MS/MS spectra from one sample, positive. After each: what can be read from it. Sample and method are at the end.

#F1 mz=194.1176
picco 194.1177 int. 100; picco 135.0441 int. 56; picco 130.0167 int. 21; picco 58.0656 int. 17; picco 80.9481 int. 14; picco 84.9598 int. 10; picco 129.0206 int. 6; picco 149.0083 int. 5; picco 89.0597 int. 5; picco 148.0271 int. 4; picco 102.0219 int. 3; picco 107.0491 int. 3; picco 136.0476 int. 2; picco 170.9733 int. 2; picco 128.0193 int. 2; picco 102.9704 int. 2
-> Ion C11H16NO2+, likely [M+H]+ of C11H15NO2; structure open. (p = 0.91). RT = 0.2 min.
Assigned peaks: 58.0656: C3H8N+; 107.0491: C7H7O+; 135.0441: C8H7O2+; 194.1177: C11H16NO2+ (precursor)

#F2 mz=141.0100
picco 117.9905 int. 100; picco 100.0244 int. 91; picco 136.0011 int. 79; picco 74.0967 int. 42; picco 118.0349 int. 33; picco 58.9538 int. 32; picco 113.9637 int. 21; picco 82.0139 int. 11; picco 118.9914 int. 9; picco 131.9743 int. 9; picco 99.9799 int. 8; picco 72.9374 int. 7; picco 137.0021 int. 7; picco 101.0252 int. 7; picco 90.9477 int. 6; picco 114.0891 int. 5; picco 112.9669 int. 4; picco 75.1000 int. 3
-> Unassigned. RT = 0.2 min

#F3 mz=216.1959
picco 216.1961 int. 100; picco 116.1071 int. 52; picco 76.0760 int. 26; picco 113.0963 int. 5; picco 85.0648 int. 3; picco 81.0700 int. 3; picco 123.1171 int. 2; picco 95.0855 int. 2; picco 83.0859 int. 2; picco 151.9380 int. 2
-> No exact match. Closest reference: 4-Hydroxy-1-(2-hydroxyethyl)-2,2,6,6-tetramethylpiperidine, CC1(C)CC(O)CC(C)(C)N1CCO ([M+H]+ 202.1802), shifted by +14.0157 (+CH2). 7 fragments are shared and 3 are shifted. Formula C12H25NO2, [M+H]+. The link is tentative. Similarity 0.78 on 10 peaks. RT = 0.5 min.
Assigned peaks: 76.0760: C3H10NO+; 81.0700: C6H9+; 83.0859: C6H11+; 85.0648: C5H9O+; 95.0855: C7H11+; 116.1071: C6H14NO+; 123.1171: C9H15+; 216.1961: C12H26NO2+ (precursor)

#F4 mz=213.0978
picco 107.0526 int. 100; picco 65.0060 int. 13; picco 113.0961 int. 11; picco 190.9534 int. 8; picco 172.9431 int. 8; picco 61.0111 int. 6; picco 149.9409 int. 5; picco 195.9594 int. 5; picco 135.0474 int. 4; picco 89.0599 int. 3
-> Unknown. RT = 0.5 min

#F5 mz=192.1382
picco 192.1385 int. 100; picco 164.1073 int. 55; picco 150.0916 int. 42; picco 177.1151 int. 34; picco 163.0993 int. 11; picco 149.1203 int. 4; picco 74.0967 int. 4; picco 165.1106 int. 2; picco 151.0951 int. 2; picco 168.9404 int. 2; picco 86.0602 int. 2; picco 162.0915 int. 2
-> Ion C12H18NO+, likely [M+H]+ of C12H17NO; structure open. (p = 0.83). RT = 0.5 min.
Assigned peaks: 74.0967: C4H12N+; 150.0916: C9H12NO+; 163.0993: C10H13NO+•; 164.1073: C10H14NO+; 192.1385: C12H18NO+ (precursor)

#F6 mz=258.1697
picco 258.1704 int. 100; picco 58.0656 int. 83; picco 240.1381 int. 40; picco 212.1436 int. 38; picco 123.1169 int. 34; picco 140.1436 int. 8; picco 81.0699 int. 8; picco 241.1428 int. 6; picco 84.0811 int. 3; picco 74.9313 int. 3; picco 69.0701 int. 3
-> Ion C13H24NO4+, likely [M+H]+ of C13H23NO4; structure open. (p = 0.99). RT = 0.8 min.
Assigned peaks: 58.0656: C3H8N+; 81.0699: C6H9+; 84.0811: C5H10N+; 123.1169: C9H15+; 140.1436: C9H18N+; 258.1704: C13H24NO4+ (precursor)
Structure candidates for C13H23NO4 [M+H]+, most likely first: 4-oxo-4-(2,2,6,6-tetramethylpiperidin-4-yl)oxybutanoic acid, CC1(C)CC(OC(=O)CCC(=O)O)CC(C)(C)N1 35%; COC(=O)CC(=O)OC1CC(C)(C)NC(C)(C)C1 3%; none of these 62%

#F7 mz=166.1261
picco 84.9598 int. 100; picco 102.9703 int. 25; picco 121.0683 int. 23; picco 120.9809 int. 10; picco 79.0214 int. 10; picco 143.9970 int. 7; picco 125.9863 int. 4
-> Not annotated. RT = 0.9 min

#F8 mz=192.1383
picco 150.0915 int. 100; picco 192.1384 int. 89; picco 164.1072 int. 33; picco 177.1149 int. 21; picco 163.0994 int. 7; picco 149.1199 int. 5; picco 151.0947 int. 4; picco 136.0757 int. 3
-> Ion C12H18NO+, likely [M+H]+ of C12H17NO; structure open. (p = 0.83). RT = 0.9 min.
Assigned peaks: 150.0915: C9H12NO+; 164.1072: C10H14NO+; 192.1384: C12H18NO+ (precursor)

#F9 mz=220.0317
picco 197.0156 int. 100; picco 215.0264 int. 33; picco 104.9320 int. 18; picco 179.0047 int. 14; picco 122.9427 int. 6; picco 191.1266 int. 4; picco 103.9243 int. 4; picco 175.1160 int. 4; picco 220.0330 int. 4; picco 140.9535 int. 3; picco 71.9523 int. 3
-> No confident match or formula. RT = 0.9 min

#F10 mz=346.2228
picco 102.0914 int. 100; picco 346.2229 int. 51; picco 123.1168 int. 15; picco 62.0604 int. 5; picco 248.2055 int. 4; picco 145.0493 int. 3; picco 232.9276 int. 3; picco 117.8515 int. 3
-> Ion C17H32NO6+, likely [M+H]+ of C17H31NO6; structure open. (p = 0.98). RT = 1.0 min.
Assigned peaks: 62.0604: C2H8NO+; 102.0914: C5H12NO+; 123.1168: C9H15+; 346.2229: C17H32NO6+ (precursor)
Structure candidates for C17H31NO6 [M+H]+, most likely first: CC1(C)CC(OC(=O)CCC(=O)OCCO)CC(C)(C)N1CCO (in silico) 16%; CC1(C)CC(OCCOC(=O)CCC(=O)O)CC(C)(C)N1CCO (in silico) 5%; none of these 79%

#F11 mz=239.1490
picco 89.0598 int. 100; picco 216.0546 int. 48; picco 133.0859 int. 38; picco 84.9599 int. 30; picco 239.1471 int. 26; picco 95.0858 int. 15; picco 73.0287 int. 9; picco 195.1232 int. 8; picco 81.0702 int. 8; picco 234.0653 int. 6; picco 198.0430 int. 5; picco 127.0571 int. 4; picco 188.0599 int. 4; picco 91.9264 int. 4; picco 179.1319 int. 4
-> Ion C10H23O6+, likely [M+H]+ of C10H22O6; structure open. Likely class: Organooxygen compounds. (p = 0.93). RT = 1.1 min.
Assigned peaks: 73.0287: C3H5O2+; 81.0702: C6H9+; 89.0598: C4H9O2+; 95.0858: C7H11+; 133.0859: C6H13O3+; 195.1232: C8H19O5+; 239.1471: C10H23O6+ (precursor)
Structure candidates for C10H22O6 [M+H]+, most likely first: pentaethylene glycol, OCCOCCOCCOCCOCCO 30%; none of these 70%

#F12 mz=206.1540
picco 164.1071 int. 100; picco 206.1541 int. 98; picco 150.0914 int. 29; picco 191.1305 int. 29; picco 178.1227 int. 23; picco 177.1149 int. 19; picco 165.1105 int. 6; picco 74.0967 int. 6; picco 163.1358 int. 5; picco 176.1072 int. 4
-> Ion C13H20NO+, likely [M+H]+ of C13H19NO; structure open. (p = 0.92). RT = 1.1 min.
Assigned peaks: 74.0967: C4H12N+; 150.0914: C9H12NO+; 164.1071: C10H14NO+; 176.1072: C11H14NO+; 178.1227: C11H16NO+; 191.1305: C12H17NO+•; 206.1541: C13H20NO+ (precursor)

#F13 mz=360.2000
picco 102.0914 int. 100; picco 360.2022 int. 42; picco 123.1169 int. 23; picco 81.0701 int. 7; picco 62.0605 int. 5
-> Ion C17H30NO7+, likely [M+H]+ of C17H29NO7; structure open. (p = 0.92). RT = 1.3 min.
Assigned peaks: 62.0605: C2H8NO+; 81.0701: C6H9+; 102.0914: C5H12NO+; 123.1169: C9H15+; 360.2022: C17H30NO7+ (precursor)
Structure candidates for C17H29NO7 [M+H]+, most likely first: CC1(C)CC(OC(=O)CC(CC(=O)O)C(=O)O)CC(C)(C)N1CCO (in silico) 13%; none of these 87%

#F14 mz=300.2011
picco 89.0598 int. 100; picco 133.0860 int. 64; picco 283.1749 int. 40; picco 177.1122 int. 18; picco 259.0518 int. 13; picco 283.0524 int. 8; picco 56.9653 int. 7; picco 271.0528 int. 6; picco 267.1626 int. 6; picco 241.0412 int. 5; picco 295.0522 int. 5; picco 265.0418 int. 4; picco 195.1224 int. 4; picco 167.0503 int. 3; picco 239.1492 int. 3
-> C12H26O7, seen as [M+NH4]+; assigned to Hexaethylene glycol, OCCOCCOCCOCCOCCOCCO. (p = 0.92). RT = 1.4 min.
Assigned peaks: 89.0598: C4H9O2+ (piece *CCOCCO); 133.0860: C6H13O3+ (piece *CCOCCOCCO); 283.1749: C12H27O7+
Structure candidates for C12H26O7 [M+NH4]+, most likely first: Hexaethylene glycol, OCCOCCOCCOCCOCCOCCO 92%; none of these 8%

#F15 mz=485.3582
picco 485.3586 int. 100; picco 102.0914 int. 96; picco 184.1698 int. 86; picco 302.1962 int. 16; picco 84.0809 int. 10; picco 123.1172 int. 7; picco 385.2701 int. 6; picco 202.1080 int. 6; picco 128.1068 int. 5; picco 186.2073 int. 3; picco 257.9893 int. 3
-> Ion C26H49N2O6+, likely [M+H]+ of C26H48N2O6; structure open. Likely class: Piperidines. (p = 0.99). RT = 1.5 min.
Assigned peaks: 84.0809: C5H10N+; 102.0914: C5H12NO+; 123.1172: C9H15+; 128.1068: C7H14NO+; 184.1698: C11H22NO+; 202.1080: C9H16NO4+; 302.1962: C15H28NO5+; 385.2701: C20H37N2O5+; 485.3586: C26H49N2O6+ (precursor)
Structure candidates for C26H48N2O6 [M+H]+, most likely first: CC1(C)CC(OC(=O)CCC(=O)OC2CC(C)(C)N(CCO)C(C)(C)C2)CC(C)(C)N1CCO 49%; CCON1C(C)(C)CC(OC(=O)CCC(=O)OC2CC(C)(C)N(OCC)C(C)(C)C2)CC1(C)C 5%; none of these 46%

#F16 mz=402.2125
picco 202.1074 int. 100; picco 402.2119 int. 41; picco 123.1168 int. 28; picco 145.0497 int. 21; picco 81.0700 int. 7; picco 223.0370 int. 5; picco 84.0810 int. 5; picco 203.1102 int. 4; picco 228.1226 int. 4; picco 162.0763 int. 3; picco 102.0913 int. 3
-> Ion C19H32NO8+, likely [M+H]+ of C19H31NO8; structure open. Likely class: Carboxylic acids and derivatives. (p = 0.98). RT = 1.5 min.
Assigned peaks: 81.0700: C6H9+; 84.0810: C5H10N+; 123.1168: C9H15+; 145.0497: C6H9O4+; 202.1074: C9H16NO4+; 402.2119: C19H32NO8+ (precursor)
Structure candidates for C19H31NO8 [M+H]+, most likely first: CC1(C)CC(OC(=O)CCC(=O)O)CC(C)(C)N1CCOC(=O)CCC(=O)O (in silico) 22%; none of these 78%

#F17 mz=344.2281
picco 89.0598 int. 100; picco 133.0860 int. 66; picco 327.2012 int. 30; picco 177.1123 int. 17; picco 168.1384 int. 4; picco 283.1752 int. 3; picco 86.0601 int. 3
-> C14H30O8, seen as [M+NH4]+; assigned to heptaethylene glycol, OCCOCCOCCOCCOCCOCCOCCO. Likely class: Organooxygen compounds. (p = 0.96). RT = 1.7 min.
Assigned peaks: 89.0598: C4H9O2+ (piece *CCOCCO); 133.0860: C6H13O3+ (piece *CCOCCOCCO); 168.1384: C10H18NO+; 177.1123: C8H17O4+ (piece *CCOCCOCCOCCO); 327.2012: C14H31O8+
Structure candidates for C14H30O8 [M+NH4]+, most likely first: heptaethylene glycol, OCCOCCOCCOCCOCCOCCOCCO 96%; none of these 4%

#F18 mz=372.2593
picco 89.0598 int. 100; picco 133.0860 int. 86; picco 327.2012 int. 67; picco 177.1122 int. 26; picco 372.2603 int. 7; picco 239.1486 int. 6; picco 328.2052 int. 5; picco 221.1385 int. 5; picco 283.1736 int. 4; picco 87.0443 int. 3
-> Ion C16H38NO8+, likely [M+NH4]+ of C16H34O8; structure open. Likely class: Organooxygen compounds. (p = 0.95). RT = 1.7 min.
Assigned peaks: 89.0598: C4H9O2+; 133.0860: C6H13O3+; 177.1122: C8H17O4+; 239.1486: C10H23O6+; 327.2012: C14H31O8+; 372.2603: C16H38NO8+ (precursor)
Structure candidates for C16H34O8 [M+NH4]+, most likely first: CCOCCOCCOCCOCCOCCOCCOCCO 20%; none of these 80%

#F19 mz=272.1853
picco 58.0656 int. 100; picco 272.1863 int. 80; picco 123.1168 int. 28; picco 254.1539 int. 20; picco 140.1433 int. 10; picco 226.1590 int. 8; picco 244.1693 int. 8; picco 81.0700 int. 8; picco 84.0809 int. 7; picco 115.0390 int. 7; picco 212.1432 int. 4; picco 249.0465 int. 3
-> Ion C14H26NO4+, likely [M+H]+ of C14H25NO4; structure open. Likely class: Fatty Acyls. (p = 0.94). RT = 1.7 min.
Assigned peaks: 58.0656: C3H8N+; 81.0700: C6H9+; 84.0809: C5H10N+; 115.0390: C5H7O3+; 123.1168: C9H15+; 140.1433: C9H18N+; 272.1863: C14H26NO4+ (precursor)
Structure candidates for C14H25NO4 [M+H]+, most likely first: COC(=O)CCC(=O)OC1CC(C)(C)NC(C)(C)C1 25%; CC1(C)CC(OC(=O)CCCC(=O)O)CC(C)(C)N1 23%; CC(CC(=O)OC1CC(C)(C)NC(C)(C)C1)C(=O)O 4%; none of these 48%

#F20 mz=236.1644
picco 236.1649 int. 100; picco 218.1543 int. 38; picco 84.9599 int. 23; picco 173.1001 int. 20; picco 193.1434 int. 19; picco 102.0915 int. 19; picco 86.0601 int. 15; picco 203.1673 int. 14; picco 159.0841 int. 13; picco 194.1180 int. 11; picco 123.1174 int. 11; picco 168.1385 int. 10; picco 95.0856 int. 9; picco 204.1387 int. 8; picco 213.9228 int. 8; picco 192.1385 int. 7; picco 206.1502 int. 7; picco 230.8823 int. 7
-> Ion formula C14H22NO2+; adduct and structure open. May be an in-source fragment. (p = 0.98). RT = 1.8 min.
Assigned peaks: 86.0601: C4H8NO+; 95.0856: C7H11+; 102.0915: C5H12NO+; 123.1174: C9H15+; 168.1385: C10H18NO+; 192.1385: C12H18NO+; 194.1180: C11H16NO2+; 204.1387: C13H18NO+; 218.1543: C14H20NO+; 236.1649: C14H22NO2+ (precursor)

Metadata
Source given for the study: environmental samples
Acquired on: Q Exactive
Study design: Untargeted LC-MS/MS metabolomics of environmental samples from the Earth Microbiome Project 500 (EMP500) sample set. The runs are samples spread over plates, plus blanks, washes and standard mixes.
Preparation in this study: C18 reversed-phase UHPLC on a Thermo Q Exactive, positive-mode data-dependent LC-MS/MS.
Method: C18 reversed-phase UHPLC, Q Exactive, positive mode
Project: EMP 500 Metabolomics
Repository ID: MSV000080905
